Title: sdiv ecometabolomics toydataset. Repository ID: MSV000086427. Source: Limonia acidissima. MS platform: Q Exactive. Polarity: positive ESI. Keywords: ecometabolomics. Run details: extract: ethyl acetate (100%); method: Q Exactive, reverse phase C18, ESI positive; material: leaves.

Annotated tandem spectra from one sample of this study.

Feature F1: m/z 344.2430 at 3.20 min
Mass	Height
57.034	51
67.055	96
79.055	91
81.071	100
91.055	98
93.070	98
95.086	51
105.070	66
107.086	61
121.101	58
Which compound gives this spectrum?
Likely formula C18H30O5 ([M+NH4]+, ion C18H34NO5+). (p = 0.97).
Annotated peaks: 57.034: C3H5O+; 67.055: C5H7+; 79.055: C6H7+; 81.071: C6H9+; 91.055: C7H7+; 93.070: C7H9+; 95.086: C7H11+; 105.070: C8H9+; 107.086: C8H11+; 121.101: C9H13+

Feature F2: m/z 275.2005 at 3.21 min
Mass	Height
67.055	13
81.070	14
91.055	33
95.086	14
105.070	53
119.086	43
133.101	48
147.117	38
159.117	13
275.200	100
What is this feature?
The ion is C18H27O2+. Likely class: Fatty Acyls. (p = 1.00).
Annotated peaks: 67.055: C5H7+; 81.070: C6H9+ (loss of C12H18O2); 91.055: C7H7+ (loss of C11H20O2); 95.086: C7H11+ (loss of C11H16O2); 105.070: C8H9+ (loss of C10H18O2); 119.086: C9H11+ (loss of C9H16O2); 133.101: C10H13+ (loss of C8H14O2); 147.117: C11H15+ (loss of C7H12O2); 159.117: C12H15+ (loss of C6H12O2); 275.200: precursor

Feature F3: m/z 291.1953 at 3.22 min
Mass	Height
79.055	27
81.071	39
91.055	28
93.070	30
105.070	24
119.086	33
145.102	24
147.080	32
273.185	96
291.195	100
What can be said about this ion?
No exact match. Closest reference: FA 18:2;O3 ([M+H-2H2O]+ 293.2111), shifted by -2.0157 (-H2). 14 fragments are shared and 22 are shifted. Ion formula C18H27O3+. The scaffold is a hypothesis.
Annotated peaks: 79.055: C6H7+; 81.071: C6H9+; 91.055: C7H7+; 93.070: C7H9+ (loss of C11H18O3); 105.070: C8H9+ (loss of C10H18O3); 119.086: C9H11+ (loss of C9H16O3); 145.102: C11H13+ (loss of C7H14O3); 147.080: C10H11O+ (loss of C8H16O2); 273.185: C18H25O2+ (loss of H2O); 291.195: precursor

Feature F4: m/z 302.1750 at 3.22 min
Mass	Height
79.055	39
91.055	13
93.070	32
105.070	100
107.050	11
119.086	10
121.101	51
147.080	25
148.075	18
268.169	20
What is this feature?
The ion is C18H24NO3+. (p = 1.00).
Annotated peaks: 79.055: C6H7+; 91.055: C7H7+; 93.070: C7H9+; 105.070: C8H9+ (loss of C10H15NO3); 107.050: C7H7O+ (loss of C11H17NO2); 119.086: C9H11+ (loss of C9H13NO3); 121.101: C9H13+ (loss of C9H11NO3); 147.080: C10H11O+ (loss of C8H13NO2); 148.075: C9H10NO+ (loss of C9H14O2)

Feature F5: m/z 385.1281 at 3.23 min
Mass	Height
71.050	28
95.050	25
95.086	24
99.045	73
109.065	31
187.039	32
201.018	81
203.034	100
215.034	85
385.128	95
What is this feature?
The ion is C21H21O7+. (p = 1.00).
Annotated peaks: 71.050: C4H7O+; 95.050: C6H7O+; 95.086: C7H11+; 99.045: C5H7O2+; 109.065: C7H9O+; 187.039: C11H7O3+ (loss of C10H14O4); 203.034: C11H7O4+ (loss of C10H14O3); 215.034: C12H7O4+ (loss of C9H14O3); 385.128: precursor

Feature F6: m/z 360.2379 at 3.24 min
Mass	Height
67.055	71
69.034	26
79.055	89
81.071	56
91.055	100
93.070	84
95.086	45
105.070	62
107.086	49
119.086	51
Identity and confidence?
Likely formula C18H30O6 ([M+NH4]+, ion C18H34NO6+). (p = 0.96).
Annotated peaks: 67.055: C5H7+; 69.034: C4H5O+; 79.055: C6H7+; 81.071: C6H9+; 91.055: C7H7+; 93.070: C7H9+; 95.086: C7H11+; 105.070: C8H9+; 107.086: C8H11+; 119.086: C9H11+

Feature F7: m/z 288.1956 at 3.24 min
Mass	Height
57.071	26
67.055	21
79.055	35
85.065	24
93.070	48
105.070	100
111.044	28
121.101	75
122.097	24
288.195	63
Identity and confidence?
Level 3: related to FA 10:3 amide of phenethylamine, with +H2O (+18.0106 Da). 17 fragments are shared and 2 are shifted. That gives C18H26NO2+. The scaffold is a hypothesis.
Annotated peaks: 67.055: C5H7+; 79.055: C6H7+; 85.065: C5H9O+; 93.070: C7H9+ (loss of C11H17NO2); 105.070: C8H9+ (loss of C10H17NO2); 121.101: C9H13+ (loss of C9H13NO2); 122.097: C8H12N+ (loss of C10H14O2); 288.195: precursor

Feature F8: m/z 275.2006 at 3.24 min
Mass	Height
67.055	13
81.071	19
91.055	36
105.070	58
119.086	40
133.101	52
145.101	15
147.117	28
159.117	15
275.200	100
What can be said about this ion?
The ion is C18H27O2+. Likely class: Fatty Acyls. (p = 1.00).
Annotated peaks: 67.055: C5H7+; 81.071: C6H9+ (loss of C12H18O2); 91.055: C7H7+ (loss of C11H20O2); 105.070: C8H9+ (loss of C10H18O2); 119.086: C9H11+ (loss of C9H16O2); 133.101: C10H13+ (loss of C8H14O2); 145.101: C11H13+ (loss of C7H14O2); 147.117: C11H15+ (loss of C7H12O2); 159.117: C12H15+ (loss of C6H12O2); 275.200: precursor
